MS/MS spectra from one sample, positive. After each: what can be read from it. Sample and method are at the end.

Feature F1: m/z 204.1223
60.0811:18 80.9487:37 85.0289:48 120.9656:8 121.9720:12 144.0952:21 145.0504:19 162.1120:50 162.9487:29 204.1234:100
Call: The ion is C9H18NO4+. RT 0.4 min.
Ranked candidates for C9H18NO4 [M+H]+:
Acetylcarnitine, CC(=O)OC(CC(=O)O)C[N+](C)(C)C: 30%
other: 70%

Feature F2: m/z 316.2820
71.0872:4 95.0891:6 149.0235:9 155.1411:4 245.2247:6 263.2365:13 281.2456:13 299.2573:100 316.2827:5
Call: Likely formula C18H34O3 ([M+NH4]+, ion C18H38NO3+). RT 1.1 min.
Ranked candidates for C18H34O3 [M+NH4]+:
FA 18:1+1O, CCCCCCCCC1OC1CCCCCCCC(=O)O: 23%
10-Oxooctadecanoic acid, CCCCCCCCC(=O)CCCCCCCCC(=O)O: 13%
8-oxo-octadecanoic acid, CCCCCCCCCCC(=O)CCCCCCC(=O)O: 3%
other: 61%

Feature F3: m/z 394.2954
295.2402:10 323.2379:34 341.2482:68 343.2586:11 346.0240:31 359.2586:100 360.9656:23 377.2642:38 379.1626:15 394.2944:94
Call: Assigned ions: 359.2586 C23H35O3+, 341.2482 C23H33O2+. The ion is C23H40NO4+. RT 0.5 min.
Ranked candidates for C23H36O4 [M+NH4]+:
CC(=O)C1C(CC(=O)O)CC2C3CCC4CC(O)CCC4(C)C3CCC21C: 10%
CC(CCC(=O)O)C1CCC2C3CCC4CC(O)CCC4(C)C3CC(=O)C12: 9%
CC12CCC3C(C(=O)CC4CC(O)CCC43C)C1CCC2CCCC(=O)O: 9%
CC(CC(=O)O)C1CCC2C3CCC4CC(O)CCC4(C)C3CC(=O)C12C: 4%
CC(CC(=O)O)C1CCC2C3C(=O)CC4CC(O)CCC4(C)C3CCC12C: 4%
other: 64%

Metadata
Species: Mus musculus
This injection: time: 10 months; material: plasma; treatment: maternal Western high-fat diet, no BPA
Data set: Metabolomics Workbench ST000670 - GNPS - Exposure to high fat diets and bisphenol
